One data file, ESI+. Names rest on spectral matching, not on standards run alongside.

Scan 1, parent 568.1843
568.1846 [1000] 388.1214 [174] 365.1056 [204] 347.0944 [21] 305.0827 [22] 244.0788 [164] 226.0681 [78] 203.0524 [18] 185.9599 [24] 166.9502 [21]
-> Peaks explained: 388.1214 C14H23NNaO10+, 365.1056 C12H22NaO11+, 244.0788 C8H15NNaO6+, 226.0681 C8H13NNaO5+. Level 2: Glycan Lacto-N-triaose | C20H35NO16 | [M+Na]+ | CC(=O)NC1C(OC2C(O)C(CO)OC(OC3C(CO)OC(O)C(O)C3O)C2O)OC(CO)C(O)C1O A positional isomer or stereoisomer could give the same spectrum. Eluted at 0.3 min.

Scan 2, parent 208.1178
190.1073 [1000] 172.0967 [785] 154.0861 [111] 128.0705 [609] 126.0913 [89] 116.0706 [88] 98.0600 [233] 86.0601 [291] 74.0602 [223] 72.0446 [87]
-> Fragment formulas: 190.1073 C8H16NO4+, 172.0967 C8H14NO3+. Ion C8H18NO5+, likely [M+H]+ of C8H17NO5; structure open. Eluted at 0.3 min.

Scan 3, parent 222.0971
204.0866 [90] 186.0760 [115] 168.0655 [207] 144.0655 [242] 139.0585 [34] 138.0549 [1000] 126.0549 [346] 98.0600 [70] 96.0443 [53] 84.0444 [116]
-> Level 2: N-acetylglucosamine | C8H15NO6 | [M+H]+ | CC(=O)NC1C(O)OC(CO)C(O)C1O Could also be N-Acetyl-D-Mannosamine (CC(=O)NC(C=O)C(O)C(O)C(O)CO). Eluted at 0.3 min.

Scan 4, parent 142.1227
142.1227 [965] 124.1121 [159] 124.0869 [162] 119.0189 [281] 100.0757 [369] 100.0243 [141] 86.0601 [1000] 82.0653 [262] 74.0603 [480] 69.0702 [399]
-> Ion formula C8H16NO+; adduct and structure open. Possibly formed in the source. Eluted at 0.4 min.

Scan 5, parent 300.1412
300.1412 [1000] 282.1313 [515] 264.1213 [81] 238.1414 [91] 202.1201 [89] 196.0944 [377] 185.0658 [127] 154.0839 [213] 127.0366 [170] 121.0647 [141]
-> Ion formula C12H23NNaO6+; adduct and structure open. This ion alone may not settle the call. Eluted at 0.4 min.

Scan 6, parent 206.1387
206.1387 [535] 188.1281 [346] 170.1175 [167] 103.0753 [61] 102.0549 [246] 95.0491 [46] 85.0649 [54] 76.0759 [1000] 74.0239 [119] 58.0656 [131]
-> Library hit: Dexpanthenol; C9H19NO4; [M+H]+; CC(C)(CO)C(O)C(=O)NCCCO. Eluted at 0.5 min.

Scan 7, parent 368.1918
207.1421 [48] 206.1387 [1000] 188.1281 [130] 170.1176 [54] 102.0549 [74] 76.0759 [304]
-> Ion C15H30NO9+, likely [M+H]+ of C15H29NO9; structure open. Class: Fatty Acyls. Eluted at 0.5 min.
Candidates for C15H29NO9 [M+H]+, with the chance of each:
- CC(C)(COC1OC(CO)C(O)C(O)C1O)C(O)C(=O)NCCCO (0.15)
- CC(C)(CO)C(O)C(=O)NCCCOC1OC(CO)C(O)C(O)C1O (0.10)
- something else (0.75)

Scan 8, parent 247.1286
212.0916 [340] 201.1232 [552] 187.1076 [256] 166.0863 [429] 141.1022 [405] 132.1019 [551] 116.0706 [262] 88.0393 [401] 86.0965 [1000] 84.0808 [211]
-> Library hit: aspartylleucine; C10H18N2O5; [M+H]+; CC(C)CC(NC(=O)C(N)CC(=O)O)C(=O)O. Stereochemistry is not determined. (Organic acids and derivatives > Carboxylic acids and derivatives). Eluted at 0.5 min.

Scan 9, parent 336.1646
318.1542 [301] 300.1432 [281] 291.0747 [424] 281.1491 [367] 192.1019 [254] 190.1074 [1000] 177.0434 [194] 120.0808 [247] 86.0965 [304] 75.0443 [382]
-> Ion C14H26NO8+, likely [M+H]+ of C14H25NO8; structure open. Eluted at 0.6 min.
Candidates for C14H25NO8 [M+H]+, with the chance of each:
- CC1OC(OC2C(O)C(O)CN3CCC(O)C23)C(O)C(O)C1O (0.19)
- CC1OC(OC2C(O)C3C(O)CCN3C2CO)C(O)C(O)C1O (in silico) (0.03)
- something else (0.78)

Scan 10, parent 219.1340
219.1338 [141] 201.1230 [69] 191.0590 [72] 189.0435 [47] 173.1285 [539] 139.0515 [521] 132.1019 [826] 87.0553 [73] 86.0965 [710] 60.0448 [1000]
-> The precursor loses C3H5NO2 (a serine residue) to 132.1019. Characteristic ions: 86.0965 leucine/isoleucine immonium. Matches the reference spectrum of Serylleucine. Formula C9H18N2O4, ion [M+H]+, structure CC(C)CC(NC(=O)C(N)CO)C(=O)O. A positional isomer or stereoisomer could give the same spectrum. Eluted at 0.6 min.

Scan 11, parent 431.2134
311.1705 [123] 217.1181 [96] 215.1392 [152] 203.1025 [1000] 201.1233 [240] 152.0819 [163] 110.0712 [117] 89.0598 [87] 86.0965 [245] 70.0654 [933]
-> Ion C18H31N4O8+, likely [M+H]+ of C18H30N4O8; structure open. Eluted at 0.6 min.
Candidates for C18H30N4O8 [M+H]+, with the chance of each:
- CCC(C)C(NC(=O)C(N)CC(=O)O)C(=O)N1CCCC1C(=O)NC(CO)C(=O)O (in silico) (0.11)
- CC(C)CC(NC(=O)C(N)CC(=O)O)C(=O)N1CCCC1C(=O)NC(CO)C(=O)O (in silico) (0.06)
- something else (0.83)

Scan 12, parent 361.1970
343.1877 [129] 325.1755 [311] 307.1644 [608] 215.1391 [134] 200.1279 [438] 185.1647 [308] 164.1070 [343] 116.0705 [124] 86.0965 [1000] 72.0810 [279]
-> Fragments: 307.1644 C16H23N2O4+, 200.1279 C10H18NO3+, 164.1070 C10H14NO+, 86.0965 C5H12N+. Ion formula probably C16H29N2O7+. Eluted at 0.6 min.

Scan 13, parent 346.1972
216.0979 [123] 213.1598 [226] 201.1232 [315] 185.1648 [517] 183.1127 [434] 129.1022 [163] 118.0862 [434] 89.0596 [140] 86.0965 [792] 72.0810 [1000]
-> Ion C15H28N3O6+, likely [M+H]+ of C15H27N3O6; structure open. Class: Polypeptides. Eluted at 0.7 min.
Candidates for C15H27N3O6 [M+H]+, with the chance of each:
- Glu-Val-Val, CC(C)C(NC(=O)C(NC(=O)C(N)CCC(=O)O)C(C)C)C(=O)O (0.48)
- Leu-Asp-Val, CC(C)CC(N)C(=O)NC(CC(=O)O)C(=O)NC(C(=O)O)C(C)C (0.05)
- Asp-Leu-Val, CC(C)CC(NC(=O)C(N)CC(=O)O)C(=O)NC(C(=O)O)C(C)C (0.05)
- something else (0.42)

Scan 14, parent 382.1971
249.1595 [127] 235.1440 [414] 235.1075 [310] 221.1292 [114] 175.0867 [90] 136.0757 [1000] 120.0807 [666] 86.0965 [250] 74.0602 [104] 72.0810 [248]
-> Ion C18H28N3O6+, likely [M+H]+ of C18H27N3O6; structure open. Eluted at 0.7 min.

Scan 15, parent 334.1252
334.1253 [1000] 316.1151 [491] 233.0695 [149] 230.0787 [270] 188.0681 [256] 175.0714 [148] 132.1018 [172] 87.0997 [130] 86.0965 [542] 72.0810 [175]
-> Ion C15H21NNaO6+, likely [M+Na]+ of C15H21NO6; structure open. Eluted at 0.7 min.

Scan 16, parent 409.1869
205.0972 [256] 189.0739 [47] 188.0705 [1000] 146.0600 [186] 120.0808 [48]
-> Ion formula C22H25N4O4+; adduct and structure open. Eluted at 0.8 min.
Candidates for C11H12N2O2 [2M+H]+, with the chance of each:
- Tryptophan, NC(Cc1c[nH]c2ccccc12)C(=O)O (0.30)
- something else (0.70)

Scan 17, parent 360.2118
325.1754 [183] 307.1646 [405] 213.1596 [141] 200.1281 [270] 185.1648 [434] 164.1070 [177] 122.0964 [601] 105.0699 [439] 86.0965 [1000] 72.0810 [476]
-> Peaks explained: 122.0964 C8H12N+, 86.0965 C5H12N+. Ion C16H30N3O6+, likely [M+H]+ of C16H29N3O6; structure open. Eluted at 0.8 min.

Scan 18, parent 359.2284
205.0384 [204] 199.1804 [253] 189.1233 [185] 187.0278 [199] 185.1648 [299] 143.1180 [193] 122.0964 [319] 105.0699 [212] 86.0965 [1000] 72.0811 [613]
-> Peaks explained: 86.0965 C5H12N+, 72.0811 C4H10N+. Ion C16H31N4O5+, likely [M+H]+ of C16H30N4O5; structure open. Class: Polypeptides. Eluted at 0.8 min.

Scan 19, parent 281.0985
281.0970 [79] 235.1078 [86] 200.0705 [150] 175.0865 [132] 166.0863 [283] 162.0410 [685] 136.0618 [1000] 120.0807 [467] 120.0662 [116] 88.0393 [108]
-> Ion C10H13N6O4+, likely [M+H]+ of C10H12N6O4; structure open. Eluted at 0.9 min.
Candidates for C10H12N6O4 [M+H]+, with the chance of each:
- 3-hydroxy-2-(7H-purin-6-ylcarbamoylamino)butanoic acid, CC(O)C(NC(=O)Nc1ncnc2nc[nH]c12)C(=O)O (0.47)
- something else (0.53)

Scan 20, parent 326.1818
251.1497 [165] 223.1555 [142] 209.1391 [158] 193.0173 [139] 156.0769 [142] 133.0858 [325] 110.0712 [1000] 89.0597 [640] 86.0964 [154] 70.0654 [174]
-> Ion C14H24N5O4+, likely [M+H]+ of C14H23N5O4; structure open. Eluted at 0.9 min.

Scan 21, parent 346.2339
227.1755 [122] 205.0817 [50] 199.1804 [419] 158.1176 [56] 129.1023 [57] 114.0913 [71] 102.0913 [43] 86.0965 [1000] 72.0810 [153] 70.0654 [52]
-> Peaks explained: 199.1804 C11H23N2O+, 86.0965 C5H12N+, 72.0810 C4H10N+. Ion C16H32N3O5+, likely [M+H]+ of C16H31N3O5; structure open. Class: Polypeptides. Eluted at 1.1 min.

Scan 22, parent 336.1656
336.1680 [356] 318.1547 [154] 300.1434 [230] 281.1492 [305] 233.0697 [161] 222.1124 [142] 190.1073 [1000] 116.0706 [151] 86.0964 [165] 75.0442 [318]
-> Peaks explained: 318.1547 C14H24NO7+, 300.1434 C14H22NO6+, 190.1073 C8H16NO4+, 116.0706 C5H10NO2+, 86.0964 C5H12N+, 75.0442 C3H7O2+. Ion C14H26NO8+, likely [M+H]+ of C14H25NO8; structure open. Eluted at 1.1 min.
Candidates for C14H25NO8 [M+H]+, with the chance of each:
- CC1OC(OC2C(O)C(O)CN3CCC(O)C23)C(O)C(O)C1O (0.20)
- CC1OC(OC2C(O)C3C(O)CCN3C2CO)C(O)C(O)C1O (in silico) (0.03)
- something else (0.77)

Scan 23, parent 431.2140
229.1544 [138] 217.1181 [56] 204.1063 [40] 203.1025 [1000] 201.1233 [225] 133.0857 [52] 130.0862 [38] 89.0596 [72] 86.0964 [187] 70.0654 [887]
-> Ion C18H31N4O8+, likely [M+H]+ of C18H30N4O8; structure open. Class: Polypeptides. Eluted at 1.1 min.
Candidates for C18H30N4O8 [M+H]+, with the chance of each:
- CCC(C)C(NC(=O)C(N)CC(=O)O)C(=O)N1CCCC1C(=O)NC(CO)C(=O)O (in silico) (0.11)
- CC(C)CC(NC(=O)C(N)CC(=O)O)C(=O)N1CCCC1C(=O)NC(CO)C(=O)O (in silico) (0.06)
- something else (0.83)

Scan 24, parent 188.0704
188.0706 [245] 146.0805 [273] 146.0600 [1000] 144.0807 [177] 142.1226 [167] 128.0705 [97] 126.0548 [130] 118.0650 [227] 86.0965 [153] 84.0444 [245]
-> Ion formula C11H10NO2+; adduct and structure open. Eluted at 1.2 min.

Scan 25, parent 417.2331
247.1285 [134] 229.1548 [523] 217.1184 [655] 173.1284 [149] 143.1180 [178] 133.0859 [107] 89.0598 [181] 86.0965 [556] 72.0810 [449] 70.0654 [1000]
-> Ion C18H33N4O7+, likely [M+H]+ of C18H32N4O7; structure open. Eluted at 1.5 min.

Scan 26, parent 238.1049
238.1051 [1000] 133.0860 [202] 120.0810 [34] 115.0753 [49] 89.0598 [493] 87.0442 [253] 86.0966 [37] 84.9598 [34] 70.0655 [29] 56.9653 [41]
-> Ion formula C10H17NNaO4+; adduct and structure open. Class: Carboxylic acids and derivatives. This ion alone may not settle the call. Eluted at 1.6 min.

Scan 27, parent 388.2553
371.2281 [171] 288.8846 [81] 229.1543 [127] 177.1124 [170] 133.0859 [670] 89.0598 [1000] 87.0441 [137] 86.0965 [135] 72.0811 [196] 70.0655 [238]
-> Ion formula C16H38NO9+; adduct and structure open. Class: Organooxygen compounds. Eluted at 1.6 min.

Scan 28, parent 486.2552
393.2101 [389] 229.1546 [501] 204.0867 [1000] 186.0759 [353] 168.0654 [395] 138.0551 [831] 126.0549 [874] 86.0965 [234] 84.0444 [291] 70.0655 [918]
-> Ion formula C20H40NO12+; adduct and structure open. Eluted at 1.7 min.

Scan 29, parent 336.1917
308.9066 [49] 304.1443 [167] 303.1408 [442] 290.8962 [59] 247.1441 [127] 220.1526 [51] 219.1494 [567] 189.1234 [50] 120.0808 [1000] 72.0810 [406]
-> Fragment formulas: 247.1441 C14H19N2O2+, 219.1494 C13H19N2O+, 189.1234 C8H17N2O3+, 120.0808 C8H10N+, 72.0810 C4H10N+. Ion C17H26N3O4+, likely [M+H]+ of C17H25N3O4; structure open. Eluted at 1.7 min.
Candidates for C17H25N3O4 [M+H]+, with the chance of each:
- Phe-Val-Ala, CC(NC(=O)C(NC(=O)C(N)Cc1ccccc1)C(C)C)C(=O)O (0.45)
- Phe-Ala-Val, CC(NC(=O)C(N)Cc1ccccc1)C(=O)NC(C(=O)O)C(C)C (0.08)
- something else (0.47)

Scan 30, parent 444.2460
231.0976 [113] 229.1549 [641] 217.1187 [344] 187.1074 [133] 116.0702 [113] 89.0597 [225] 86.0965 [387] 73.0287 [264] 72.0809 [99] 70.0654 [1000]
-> Main product ions: 229.1549 C11H21N2O3+, 217.1187 C9H17N2O4+, 89.0597 C4H9O2+, 86.0965 C5H12N+, 73.0287 C3H5O2+, 70.0654 C4H8N+. Ion C19H34N5O7+, likely [M+H]+ of C19H33N5O7; structure open. Eluted at 1.8 min.

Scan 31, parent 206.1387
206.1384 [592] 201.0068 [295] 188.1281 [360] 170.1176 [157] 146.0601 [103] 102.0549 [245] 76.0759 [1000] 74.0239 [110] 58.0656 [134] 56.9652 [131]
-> C9H19NO4, [M+H]+: Dexpanthenol or an isomer (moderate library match). O=C(NCCCO)C(O)C(C)(C)CO. Eluted at 1.8 min.

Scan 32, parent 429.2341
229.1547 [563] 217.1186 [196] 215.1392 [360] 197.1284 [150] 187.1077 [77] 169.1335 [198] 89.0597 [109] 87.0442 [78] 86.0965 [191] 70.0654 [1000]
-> Peaks explained: 229.1547 C11H21N2O3+, 215.1392 C10H19N2O3+, 169.1335 C9H17N2O+, 70.0654 C4H8N+. Ion C19H33N4O7+, likely [M+H]+ of C19H32N4O7; structure open. Eluted at 1.9 min.

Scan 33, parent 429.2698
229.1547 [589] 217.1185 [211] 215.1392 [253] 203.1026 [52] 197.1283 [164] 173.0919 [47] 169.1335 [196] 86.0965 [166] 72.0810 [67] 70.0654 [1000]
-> Fragment formulas: 229.1547 C11H21N2O3+, 70.0654 C4H8N+. Ion C20H37N4O6+, likely [M+H]+ of C20H36N4O6; structure open. Class: Polypeptides. Eluted at 2.0 min.

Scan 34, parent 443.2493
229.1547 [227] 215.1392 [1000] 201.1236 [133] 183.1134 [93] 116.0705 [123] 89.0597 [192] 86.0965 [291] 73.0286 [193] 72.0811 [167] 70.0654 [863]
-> Ion C20H35N4O7+, likely [M+H]+ of C20H34N4O7; structure open. Class: Polypeptides. Eluted at 2.0 min.

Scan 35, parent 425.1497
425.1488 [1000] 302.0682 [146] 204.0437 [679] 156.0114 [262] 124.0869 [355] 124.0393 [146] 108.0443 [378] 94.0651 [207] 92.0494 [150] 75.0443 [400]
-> Peaks explained: 156.0114 C6H6NO2S+, 124.0869 C6H10N3+, 108.0443 C6H6NO+, 94.0651 C6H8N+, 92.0494 C6H6N+, 75.0443 C3H7O2+. Ion C18H25N4O6S+, likely [M+H]+ of C18H24N4O6S; structure open. Eluted at 2.1 min.
Candidates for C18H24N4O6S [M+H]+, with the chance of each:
- Cc1cc(C)nc(NS(=O)(=O)c2ccc(NC3OC(C)C(O)C(O)C3O)cc2)n1 (in silico) (0.21)
- something else (0.79)

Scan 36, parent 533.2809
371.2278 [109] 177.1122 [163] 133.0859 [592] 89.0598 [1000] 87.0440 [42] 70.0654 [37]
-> Main product ions: 371.2278 C16H35O9+, 177.1122 C8H17O4+, 89.0598 C4H9O2+. Ion C22H45O14+, likely [M+H]+ of C22H44O14; structure open. Class: Organooxygen compounds. Eluted at 2.1 min.
Candidates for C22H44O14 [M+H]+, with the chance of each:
- OCCOCCOCCOCCOCCOCCOCCOCCOC1OC(CO)C(O)C(O)C1O (in silico) (0.19)
- something else (0.81)

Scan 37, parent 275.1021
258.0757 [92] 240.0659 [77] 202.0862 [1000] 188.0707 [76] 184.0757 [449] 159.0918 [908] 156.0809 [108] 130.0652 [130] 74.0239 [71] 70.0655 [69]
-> Level 4: C14H14N2O4 | [M+H]+. Eluted at 2.2 min.

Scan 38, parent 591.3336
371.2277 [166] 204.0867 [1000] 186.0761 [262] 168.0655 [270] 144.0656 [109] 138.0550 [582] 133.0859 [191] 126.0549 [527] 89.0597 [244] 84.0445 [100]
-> Ion C24H51N2O14+, likely [M+NH4]+ of C24H47NO14; structure open. Eluted at 2.3 min.
Candidates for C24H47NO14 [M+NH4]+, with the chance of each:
- CC(=O)NC1C(OCCOCCOCCOCCOCCOCCOCCOCCO)OC(CO)C(O)C1O (in silico) (0.16)
- something else (0.84)

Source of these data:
Species: Homo sapiens
Mass spectrometer: Q Exactive
Study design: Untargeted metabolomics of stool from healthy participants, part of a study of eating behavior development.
Method: C18 RP-UHPLC, Q Exactive, positive mode
Extract: ethanol-water (9:1)
Clinical group: healthy
Material: stool
Dataset: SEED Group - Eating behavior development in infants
